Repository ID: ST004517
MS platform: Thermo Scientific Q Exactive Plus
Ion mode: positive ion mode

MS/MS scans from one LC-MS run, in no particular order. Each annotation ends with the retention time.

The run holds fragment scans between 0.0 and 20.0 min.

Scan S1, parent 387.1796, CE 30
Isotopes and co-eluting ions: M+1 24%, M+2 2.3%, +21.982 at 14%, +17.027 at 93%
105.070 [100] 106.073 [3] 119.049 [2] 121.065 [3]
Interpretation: Composition C22H27O6+; not identified further. Confidence 0.99. tR 12.3 min.
Peaks:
  105.070: C8H9+

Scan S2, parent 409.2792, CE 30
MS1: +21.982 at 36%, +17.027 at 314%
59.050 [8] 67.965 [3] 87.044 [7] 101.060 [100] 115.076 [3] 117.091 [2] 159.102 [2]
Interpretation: Composition C20H41O8+; not identified further. Confidence 0.92. tR 12.1 min.
Ranked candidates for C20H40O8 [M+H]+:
  CC(=O)OCC(C)OCC(C)OCC(C)OCC(C)OCC(C)OCC(C)O (in silico) (11%)
  CC(=O)OC(C)COC(C)COC(C)COC(C)COC(C)COC(C)CO (in silico) (8%)
  none of these (81%)
Peaks:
  101.060: C5H9O2+
  87.044: C4H7O2+
  59.050: C3H7O+

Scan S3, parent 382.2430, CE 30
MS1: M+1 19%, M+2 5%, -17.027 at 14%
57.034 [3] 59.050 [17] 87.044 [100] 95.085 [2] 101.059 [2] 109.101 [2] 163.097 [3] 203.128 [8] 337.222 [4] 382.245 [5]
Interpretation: Composition C17H36NO8+; not identified further. Confidence 0.97. tR 12.4 min.
Peaks:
  382.245: precursor
  203.128: C10H19O4+
  87.044: C4H7O2+
  59.050: C3H7O+

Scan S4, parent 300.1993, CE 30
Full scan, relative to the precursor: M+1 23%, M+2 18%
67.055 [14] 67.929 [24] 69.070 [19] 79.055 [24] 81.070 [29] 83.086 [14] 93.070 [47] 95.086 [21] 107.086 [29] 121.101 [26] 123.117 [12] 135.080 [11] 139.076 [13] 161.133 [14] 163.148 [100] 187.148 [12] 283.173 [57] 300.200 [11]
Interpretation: Composition C16H30NO2S+; not identified further. Confidence 0.93. tR 11.9 min.
Peaks:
  300.200: precursor
  283.173: C16H27O2S+ (loss of NH3)
  187.148: C14H19+
  163.148: C12H19+
  161.133: C12H17+
  139.076: C8H11O2+
  135.080: C9H11O+
  123.117: C9H15+
  121.101: C9H13+
  107.086: C8H11+
  95.086: C7H11+
  93.070: C7H9+
  83.086: C6H11+
  81.070: C6H9+
  79.055: C6H7+
  69.070: C5H9+
  67.055: C5H7+

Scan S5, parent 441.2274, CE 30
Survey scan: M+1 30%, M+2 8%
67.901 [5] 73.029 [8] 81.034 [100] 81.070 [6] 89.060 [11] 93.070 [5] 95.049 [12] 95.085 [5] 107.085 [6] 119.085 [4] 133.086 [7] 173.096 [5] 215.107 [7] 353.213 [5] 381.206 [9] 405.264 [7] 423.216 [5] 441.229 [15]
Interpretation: Composition C26H33O6+; not identified further. Confidence 0.97. tR 11.7 min.
Peaks:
  441.229: precursor
  423.216: C26H31O5+ (loss of H2O)
  381.206: C24H29O4+ (loss of C2H4O2)
  215.107: C14H15O2+
  173.096: C12H13O+
  119.085: C9H11+
  107.085: C8H11+
  95.085: C7H11+
  95.049: C6H7O+
  93.070: C7H9+
  81.070: C6H9+
  81.034: C5H5O+
  73.029: C3H5O2+

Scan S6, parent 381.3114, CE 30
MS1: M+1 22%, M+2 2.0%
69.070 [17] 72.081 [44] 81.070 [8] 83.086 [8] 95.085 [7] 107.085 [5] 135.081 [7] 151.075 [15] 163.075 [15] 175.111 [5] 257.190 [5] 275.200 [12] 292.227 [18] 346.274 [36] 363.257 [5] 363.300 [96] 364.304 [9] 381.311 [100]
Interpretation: Likely formula C22H40N2O3 ([M+H]+, ion C22H41N2O3+). Confidence 0.93. tR 11.8 min.
Peaks:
  381.311: precursor
  363.300: C22H39N2O2+ (loss of H2O)
  346.274: C22H36NO2+ (loss of H2O + NH3)
  292.227: C18H30NO2+ (loss of C4H11NO)
  175.111: C12H15O+
  163.075: C10H11O2+
  151.075: C9H11O2+
  135.081: C9H11O+
  107.085: C8H11+
  95.085: C7H11+
  83.086: C6H11+
  81.070: C6H9+
  72.081: C4H10N+
  69.070: C5H9+

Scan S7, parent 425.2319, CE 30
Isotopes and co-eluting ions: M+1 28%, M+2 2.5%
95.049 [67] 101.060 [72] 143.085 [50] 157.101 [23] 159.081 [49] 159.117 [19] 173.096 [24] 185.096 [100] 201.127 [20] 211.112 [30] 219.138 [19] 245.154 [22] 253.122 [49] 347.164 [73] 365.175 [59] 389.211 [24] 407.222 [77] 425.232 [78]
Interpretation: Composition C26H33O5+; not identified further. Confidence 0.96. tR 12.1 min.
Peaks:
  425.232: precursor
  407.222: C26H31O4+ (loss of H2O)
  389.211: C26H29O3+ (loss of 2 H2O)
  365.175: C23H25O4+ (loss of C3H8O)
  347.164: C23H23O3+ (loss of C3H10O2)
  253.122: C17H17O2+
  245.154: C16H21O2+
  219.138: C14H19O2+
  211.112: C15H15O+
  201.127: C14H17O+
  185.096: C13H13O+
  173.096: C12H13O+
  159.117: C12H15+
  159.081: C11H11O+
  157.101: C12H13+
  143.085: C11H11+
  101.060: C5H9O2+
  95.049: C6H7O+

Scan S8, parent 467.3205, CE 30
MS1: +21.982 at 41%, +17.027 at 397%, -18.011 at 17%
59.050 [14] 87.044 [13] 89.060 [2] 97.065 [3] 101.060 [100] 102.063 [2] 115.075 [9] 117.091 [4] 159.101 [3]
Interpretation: Level 3: related to the [M+H]+ ion of PPG (7), CC(O)COC(C)COC(C)COC(C)COC(C)COC(C)COC(C)CO, with +C2H2O (+42.0106 Da). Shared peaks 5, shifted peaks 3. That gives C23H46O9 ([M+H]+). The scaffold is a hypothesis. tR 12.5 min.
Peaks:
  159.101: C8H15O3+
  117.091: C6H13O2+
  115.075: C6H11O2+
  101.060: C5H9O2+
  89.060: C4H9O2+
  59.050: C3H7O+

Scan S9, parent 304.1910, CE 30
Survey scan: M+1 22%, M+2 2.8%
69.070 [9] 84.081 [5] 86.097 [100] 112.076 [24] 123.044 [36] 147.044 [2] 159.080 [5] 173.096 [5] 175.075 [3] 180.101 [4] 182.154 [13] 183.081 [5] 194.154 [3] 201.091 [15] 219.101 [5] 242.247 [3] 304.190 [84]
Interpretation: Composition C18H26NO3+; not identified further. Confidence 1.00. tR 11.7 min.
Peaks:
  304.190: precursor
  219.101: C13H15O3+ (loss of C5H11N)
  201.091: C13H13O2+
  182.154: C11H20NO+
  173.096: C12H13O+
  159.080: C11H11O+
  123.044: C7H7O2+
  112.076: C6H10NO+
  86.097: C5H12N+
  84.081: C5H10N+
  69.070: C5H9+

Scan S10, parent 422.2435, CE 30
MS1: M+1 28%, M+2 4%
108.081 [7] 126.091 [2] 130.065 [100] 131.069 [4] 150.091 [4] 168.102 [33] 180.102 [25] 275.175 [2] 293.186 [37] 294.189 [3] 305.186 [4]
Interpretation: Likely formula C25H31N3O3 ([M+H]+, ion C25H32N3O3+). Confidence 0.90. tR 11.9 min.
Peaks:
  293.186: C16H25N2O3+
  180.102: C10H14NO2+
  168.102: C9H14NO2+
  130.065: C9H8N+
  108.081: C7H10N+

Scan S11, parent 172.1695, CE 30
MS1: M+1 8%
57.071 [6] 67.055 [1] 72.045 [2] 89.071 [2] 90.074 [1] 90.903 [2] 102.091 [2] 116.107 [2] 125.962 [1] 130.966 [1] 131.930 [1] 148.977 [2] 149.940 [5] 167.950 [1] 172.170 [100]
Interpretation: Likely formula C10H21NO ([M+H]+, ion C10H22NO+). Confidence 0.99. tR 12.3 min.
Ranked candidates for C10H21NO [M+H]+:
  N,N-Dimethyloctanamide, CCCCCCCC(=O)N(C)C (18%)
  none of these (82%)
Peaks:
  172.170: precursor
  116.107: C6H14NO+ (loss of C4H8)
  102.091: C5H12NO+ (loss of C5H10)
  72.045: C3H6NO+
  67.055: C5H7+
  57.071: C4H9+

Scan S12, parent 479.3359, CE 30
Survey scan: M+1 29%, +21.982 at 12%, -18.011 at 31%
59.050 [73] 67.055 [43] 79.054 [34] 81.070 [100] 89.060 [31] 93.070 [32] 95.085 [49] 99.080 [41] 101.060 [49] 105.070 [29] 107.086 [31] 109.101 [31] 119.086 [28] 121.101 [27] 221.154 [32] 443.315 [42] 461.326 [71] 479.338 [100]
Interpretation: Composition C28H47O6+; not identified further. Confidence 0.97. tR 12.5 min.
Peaks:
  479.338: precursor
  461.326: C28H45O5+ (loss of H2O)
  443.315: C28H43O4+ (loss of 2 H2O)
  221.154: C14H21O2+
  121.101: C9H13+
  119.086: C9H11+
  109.101: C8H13+
  107.086: C8H11+
  105.070: C8H9+
  101.060: C5H9O2+
  99.080: C6H11O+
  95.085: C7H11+
  93.070: C7H9+
  81.070: C6H9+
  79.054: C6H7+
  67.055: C5H7+
  59.050: C3H7O+

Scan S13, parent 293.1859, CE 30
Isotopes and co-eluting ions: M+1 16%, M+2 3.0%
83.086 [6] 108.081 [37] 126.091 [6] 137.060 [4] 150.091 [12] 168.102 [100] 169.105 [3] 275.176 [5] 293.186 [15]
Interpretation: Composition C16H25N2O3+; not identified further. Confidence 0.98. tR 12.0 min.
Peaks:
  293.186: precursor
  275.176: C16H23N2O2+ (loss of H2O)
  168.102: C9H14NO2+
  150.091: C9H12NO+
  137.060: C8H9O2+
  126.091: C7H12NO+
  108.081: C7H10N+
  83.086: C6H11+

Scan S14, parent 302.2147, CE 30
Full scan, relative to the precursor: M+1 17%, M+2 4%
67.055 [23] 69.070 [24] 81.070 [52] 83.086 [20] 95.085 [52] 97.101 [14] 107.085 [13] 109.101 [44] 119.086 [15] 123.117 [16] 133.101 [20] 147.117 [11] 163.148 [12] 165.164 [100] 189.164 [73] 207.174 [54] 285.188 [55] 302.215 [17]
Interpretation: Composition C16H32NO2S+; not identified further. Confidence 0.97. tR 12.1 min.
Peaks:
  302.215: precursor
  285.188: C16H29O2S+ (loss of NH3)
  207.174: C14H23O+ (loss of C2H9NOS)
  189.164: C14H21+
  165.164: C12H21+
  163.148: C12H19+
  147.117: C11H15+
  123.117: C9H15+
  119.086: C9H11+
  109.101: C8H13+
  107.085: C8H11+
  97.101: C7H13+
  95.085: C7H11+
  83.086: C6H11+
  81.070: C6H9+
  69.070: C5H9+
  67.055: C5H7+

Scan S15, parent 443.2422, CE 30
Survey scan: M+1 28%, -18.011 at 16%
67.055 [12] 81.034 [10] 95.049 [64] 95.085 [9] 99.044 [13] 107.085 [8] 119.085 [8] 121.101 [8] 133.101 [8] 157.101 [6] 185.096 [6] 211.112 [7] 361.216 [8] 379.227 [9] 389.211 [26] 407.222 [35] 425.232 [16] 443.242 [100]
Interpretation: Composition C26H35O6+; not identified further. Confidence 1.00. tR 12.1 min.
Peaks:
  443.242: precursor
  425.232: C26H33O5+ (loss of H2O)
  407.222: C26H31O4+ (loss of 2 H2O)
  389.211: C26H29O3+ (loss of 3 H2O)
  379.227: C25H31O3+ (loss of CH2O2 + H2O)
  361.216: C25H29O2+ (loss of CH6O4)
  211.112: C15H15O+
  185.096: C13H13O+
  157.101: C12H13+
  121.101: C9H13+
  119.085: C9H11+
  107.085: C8H11+
  99.044: C5H7O2+
  95.085: C7H11+
  95.049: C6H7O+
  81.034: C5H5O+
  67.055: C5H7+

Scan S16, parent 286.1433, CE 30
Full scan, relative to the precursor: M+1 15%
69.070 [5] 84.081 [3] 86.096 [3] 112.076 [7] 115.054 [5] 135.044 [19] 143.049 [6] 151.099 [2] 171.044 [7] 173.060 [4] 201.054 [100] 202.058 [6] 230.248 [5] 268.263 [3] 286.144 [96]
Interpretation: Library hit: Piperine; C17H19NO3; [M+H]+; O=C(C=CC=Cc1ccc2c(c1)OCO2)N1CCCCC1. (Alkaloids and derivatives). tR 12.5 min.
Peaks:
  286.144: precursor
  201.054: C12H9O3+ (loss of C5H11N)
  173.060: C11H9O2+
  171.044: C11H7O2+
  143.049: C10H7O+
  135.044: C8H7O2+
  115.054: C9H7+
  112.076: C6H10NO+
  86.096: C5H12N+
  84.081: C5H10N+ tetrahydropyridinium (piperidine type)
  69.070: C5H9+

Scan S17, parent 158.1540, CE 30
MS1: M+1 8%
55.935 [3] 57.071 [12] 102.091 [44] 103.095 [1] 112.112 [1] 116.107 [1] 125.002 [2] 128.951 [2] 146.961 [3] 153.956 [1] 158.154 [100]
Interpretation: Likely formula C9H19NO ([M+H]+, ion C9H20NO+). Confidence 0.96. tR 12.0 min.
Peaks:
  158.154: precursor
  102.091: C5H12NO+ (loss of C4H8)
  57.071: C4H9+

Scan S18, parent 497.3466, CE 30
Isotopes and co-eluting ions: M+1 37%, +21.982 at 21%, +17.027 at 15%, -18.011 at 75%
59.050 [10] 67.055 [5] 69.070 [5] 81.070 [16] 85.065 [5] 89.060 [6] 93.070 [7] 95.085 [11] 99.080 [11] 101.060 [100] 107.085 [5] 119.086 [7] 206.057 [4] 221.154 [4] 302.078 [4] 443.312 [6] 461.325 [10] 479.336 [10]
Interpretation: Ion formula probably C28H49O7+. Confidence 0.53. tR 12.5 min.
Peaks:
  479.336: C28H47O6+ (loss of H2O)
  461.325: C28H45O5+ (loss of 2 H2O)
  221.154: C14H21O2+
  119.086: C9H11+
  107.085: C8H11+
  101.060: C5H9O2+
  99.080: C6H11O+
  95.085: C7H11+
  93.070: C7H9+
  85.065: C5H9O+
  81.070: C6H9+
  69.070: C5H9+
  67.055: C5H7+
  59.050: C3H7O+

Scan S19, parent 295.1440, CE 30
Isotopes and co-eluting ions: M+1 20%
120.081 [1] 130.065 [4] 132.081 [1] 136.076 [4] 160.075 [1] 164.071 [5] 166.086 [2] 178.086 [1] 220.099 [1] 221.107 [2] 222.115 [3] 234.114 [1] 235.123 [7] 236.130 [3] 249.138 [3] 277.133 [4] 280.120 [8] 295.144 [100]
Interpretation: Composition C18H19N2O2+; not identified further. Class: Indoles and derivatives. Confidence 0.99. tR 11.9 min.
Peaks:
  295.144: precursor
  280.120: C17H16N2O2+•
  277.133: C18H17N2O+ (loss of H2O)
  249.138: C17H17N2+ (loss of CH2O2)
  236.130: C16H16N2+•
  235.123: C16H15N2+ (loss of C2H4O2)
  222.115: C15H14N2+•
  221.107: C15H13N2+ (loss of C3H6O2)
  220.099: C15H12N2+•
  178.086: C10H12NO2+
  166.086: C9H12NO2+
  164.071: C9H10NO2+
  160.075: C10H10NO+
  136.076: C8H10NO+
  132.081: C9H10N+
  130.065: C9H8N+
  120.081: C8H10N+

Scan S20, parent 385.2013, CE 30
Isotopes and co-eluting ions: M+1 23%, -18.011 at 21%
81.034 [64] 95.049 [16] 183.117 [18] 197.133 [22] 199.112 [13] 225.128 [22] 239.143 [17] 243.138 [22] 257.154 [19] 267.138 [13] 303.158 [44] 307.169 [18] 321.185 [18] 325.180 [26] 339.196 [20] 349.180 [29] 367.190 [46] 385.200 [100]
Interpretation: Composition C23H29O5+; not identified further. Confidence 0.97. tR 11.7 min.
Peaks:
  385.200: precursor
  367.190: C23H27O4+ (loss of H2O)
  349.180: C23H25O3+ (loss of 2 H2O)
  339.196: C22H27O3+ (loss of CH2O2)
  325.180: C21H25O3+ (loss of C2H4O2)
  321.185: C22H25O2+ (loss of CH2O2 + H2O)
  307.169: C21H23O2+ (loss of C2H6O3)
  303.158: C18H23O4+ (loss of C5H6O)
  267.138: C18H19O2+
  257.154: C17H21O2+
  243.138: C16H19O2+
  239.143: C17H19O+
  225.128: C16H17O+
  199.112: C14H15O+
  197.133: C15H17+
  183.117: C14H15+
  95.049: C6H7O+
  81.034: C5H5O+

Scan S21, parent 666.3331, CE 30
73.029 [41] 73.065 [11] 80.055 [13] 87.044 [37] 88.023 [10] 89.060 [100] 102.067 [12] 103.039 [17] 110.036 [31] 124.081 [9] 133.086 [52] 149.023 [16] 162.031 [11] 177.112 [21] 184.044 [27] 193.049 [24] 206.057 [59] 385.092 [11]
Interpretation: Composition C30H52NO15+; not identified further. Class: Benzene and substituted derivatives. Confidence 0.96. tR 11.9 min.
Peaks:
  206.057: C11H10O4+•
  193.049: C10H9O4+
  184.044: C4H10NO7+
  177.112: C8H17O4+
  162.031: C9H6O3+•
  149.023: C8H5O3+
  110.036: C6H6O2+•
  103.039: C4H7O3+
  89.060: C4H9O2+
  87.044: C4H7O2+
  73.065: C4H9O+
  73.029: C3H5O2+

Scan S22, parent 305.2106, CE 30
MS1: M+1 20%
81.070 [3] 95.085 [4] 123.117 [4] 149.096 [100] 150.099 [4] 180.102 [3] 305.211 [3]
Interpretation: Likely formula C19H28O3 ([M+H]+, ion C19H29O3+). Confidence 0.86. tR 12.5 min.
Peaks:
  305.211: precursor
  149.096: C10H13O+
  95.085: C7H11+

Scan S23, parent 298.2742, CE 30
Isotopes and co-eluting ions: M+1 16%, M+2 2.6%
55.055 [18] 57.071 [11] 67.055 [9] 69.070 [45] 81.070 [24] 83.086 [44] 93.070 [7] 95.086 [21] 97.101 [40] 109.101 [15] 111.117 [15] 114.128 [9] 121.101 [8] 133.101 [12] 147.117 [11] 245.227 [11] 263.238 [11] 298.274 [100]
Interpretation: Composition C18H36NO2+; not identified further. Confidence 1.00. tR 11.8 min.
Peaks:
  298.274: precursor
  263.238: C18H31O+ (loss of H2O + NH3)
  245.227: C18H29+ (loss of 2 H2O + NH3)
  147.117: C11H15+
  121.101: C9H13+
  114.128: C7H16N+
  111.117: C8H15+
  109.101: C8H13+
  97.101: C7H13+
  95.086: C7H11+
  93.070: C7H9+
  83.086: C6H11+
  81.070: C6H9+
  69.070: C5H9+
  67.055: C5H7+
  57.071: C4H9+
  55.055: C4H7+

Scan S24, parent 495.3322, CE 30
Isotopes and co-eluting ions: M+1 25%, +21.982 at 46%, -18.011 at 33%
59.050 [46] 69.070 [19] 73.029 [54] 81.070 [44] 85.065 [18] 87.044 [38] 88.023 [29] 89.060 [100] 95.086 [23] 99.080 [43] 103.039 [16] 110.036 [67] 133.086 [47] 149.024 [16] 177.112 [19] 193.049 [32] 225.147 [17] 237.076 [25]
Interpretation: Ion formula probably C28H47O7+. Confidence 0.55. tR 11.7 min.
Peaks:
  237.076: C12H13O5+
  193.049: C10H9O4+
  149.024: C8H5O3+
  110.036: C6H6O2+•
  103.039: C4H7O3+
  99.080: C6H11O+
  95.086: C7H11+
  87.044: C4H7O2+
  85.065: C5H9O+
  81.070: C6H9+
  73.029: C3H5O2+
  69.070: C5H9+
  59.050: C3H7O+
